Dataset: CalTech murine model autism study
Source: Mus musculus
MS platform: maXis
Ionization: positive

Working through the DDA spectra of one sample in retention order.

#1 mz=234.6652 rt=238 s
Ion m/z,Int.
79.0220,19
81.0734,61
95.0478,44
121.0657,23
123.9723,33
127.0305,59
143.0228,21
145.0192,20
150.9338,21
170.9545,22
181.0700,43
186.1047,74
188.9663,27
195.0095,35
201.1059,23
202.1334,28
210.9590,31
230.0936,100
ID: No confident match or formula.

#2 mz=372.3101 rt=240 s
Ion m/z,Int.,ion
85.0283,27,C4H5O2+
123.1155,2,C9H15+
144.1022,3,C7H14NO2+
168.1401,3,
182.0445,3,
184.0563,5,
210.0716,3,
211.2046,4,C14H27O+ (C7H15NO3 lost)
237.0248,3,
303.7129,3,
312.9991,3,
313.2289,5,
314.2431,3,
324.9948,2,
325.6951,3,
329.1101,4,
335.1289,3,
372.3087,100,precursor
ID: The ion is C21H42NO4+. Class: Fatty Acyls.

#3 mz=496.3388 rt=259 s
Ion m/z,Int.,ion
86.0947,3,
124.9995,7,C2H6O4P+
184.0723,100,C5H15NO4P+
185.0773,7,
186.0774,1,
313.2732,1,
478.3272,1,
494.3403,1,
496.3396,67,precursor
ID: The ion is C24H51NO7P+.

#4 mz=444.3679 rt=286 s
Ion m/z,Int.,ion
85.0288,21,C4H5O2+
132.9850,5,
144.1015,12,C7H14NO2+
145.0504,14,C6H9O4+
173.9817,7,
192.9629,5,
213.0122,6,
234.9680,5,
309.9487,5,
310.8583,6,
343.2127,5,
350.0112,9,
365.1291,6,
367.8812,6,
398.9291,6,
431.4816,6,
437.9698,7,
444.3670,100,precursor
ID: [M+H]+ of CAR 18:0;O, C25H49NO5 (rule-based lipid annotation). The places of the oxygens and of any double bond are not determined.

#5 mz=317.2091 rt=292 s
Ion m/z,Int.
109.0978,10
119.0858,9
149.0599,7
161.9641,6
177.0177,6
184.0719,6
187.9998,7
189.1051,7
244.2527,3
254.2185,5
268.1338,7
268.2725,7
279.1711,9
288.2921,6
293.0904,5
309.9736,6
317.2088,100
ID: No annotation.

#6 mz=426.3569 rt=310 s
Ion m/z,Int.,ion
81.0706,1,C6H9+
83.0864,2,C6H11+
85.0280,28,C4H5O2+
86.0320,2,
87.0347,1,
101.0586,2,C5H9O2+
139.8911,1,
149.0229,1,
149.1358,3,
156.0392,1,
283.1967,3,
363.2043,1,
367.2840,3,C22H39O4+ (C3H9N lost)
396.9904,2,
402.8935,1,
403.1016,1,
424.3162,2,
426.3575,100,precursor
ID: The ion is C25H48NO4+. Class: Fatty Acyls.

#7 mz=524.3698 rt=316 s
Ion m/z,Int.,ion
86.0959,1,
104.1065,1,
124.9969,5,
184.0725,100,C5H15NO4P+
185.0768,6,
341.3035,12,C21H41O3+ (C5H14NO4P lost)
342.3008,1,
354.2986,1,
506.3665,3,
524.3706,77,precursor
ID: The ion is C26H55NO7P+. Class: Glycerophospholipids.

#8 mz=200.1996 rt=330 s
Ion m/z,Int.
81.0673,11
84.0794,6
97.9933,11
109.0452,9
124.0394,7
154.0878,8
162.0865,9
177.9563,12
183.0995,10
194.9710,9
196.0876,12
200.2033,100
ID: No annotation.

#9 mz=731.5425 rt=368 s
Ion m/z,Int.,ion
130.9998,1,
149.0112,1,
184.0718,3,
197.1183,1,
243.1424,3,
319.1948,1,
337.2032,3,
374.2575,26,
374.7584,12,
375.2597,2,
377.2654,100,
378.2681,22,
379.2694,2,
551.3973,14,C32H55O7+ (C10H21NaO lost)
551.8986,11,
552.3966,4,
552.8961,1,
ID: The ion is C42H76NaO8+.

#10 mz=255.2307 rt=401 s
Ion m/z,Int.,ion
95.0842,16,C7H11+ (C9H20O2 lost)
97.0647,14,C6H9O+ (C10H22O lost)
97.1040,15,
99.1174,14,C7H15+ (C9H16O2 lost)
109.0996,14,
111.1165,13,C8H15+ (C8H16O2 lost)
123.1172,14,C9H15+ (C7H16O2 lost)
125.0924,15,
129.0873,23,
135.1159,48,C10H15+ (C6H16O2 lost)
139.1117,23,C9H15O+ (C7H16O lost)
153.1299,14,
163.1449,21,
171.1369,26,C10H19O2+ (C6H12 lost)
181.1553,23,
219.2106,63,C16H27+ (2 H2O lost)
237.2205,100,C16H29O+ (H2O lost)
255.2289,29,precursor
ID: The ion is C16H31O2+.

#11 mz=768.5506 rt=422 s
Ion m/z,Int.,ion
133.1023,6,
184.0720,35,C5H15NO4P+
310.3112,6,C20H40NO+
330.2800,10,C22H36NO+
341.3041,21,C21H41O3+
411.2574,5,
441.2219,7,
441.2591,9,C20H42O8P+
512.7764,6,
589.4122,11,
589.9103,5,
592.9053,8,
625.5182,12,
627.5336,100,C41H71O4+ (C2H8NO4P lost)
628.5373,63,C37H75NO4P+ (C6H4O4 lost)
629.5383,13,
766.5466,10,
768.5573,76,precursor
ID: The ion is C43H79NO8P+. Class: Glycerophospholipids.

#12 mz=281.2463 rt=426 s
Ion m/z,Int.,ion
81.0704,20,C6H9+
83.0855,45,C6H11+ (C12H22O2 lost)
95.0845,25,C7H11+ (C11H22O2 lost)
97.0647,15,C6H9O+ (C12H24O lost)
97.1007,46,C7H13+ (C11H20O2 lost)
109.0992,17,
111.1170,38,C8H15+ (C10H18O2 lost)
125.1320,31,C9H17+ (C9H16O2 lost)
147.1173,28,C11H15+ (C7H18O2 lost)
151.1111,13,C10H15O+ (C8H18O lost)
153.1629,13,C11H21+ (C7H12O2 lost)
165.1296,15,
169.1188,12,
179.1422,14,C12H19O+ (C6H14O lost)
245.2262,34,C18H29+ (2 H2O lost)
263.2368,100,C18H31O+ (H2O lost)
264.2398,25,
281.2469,43,precursor
ID: The ion is C18H33O2+. Class: Fatty Acyls.
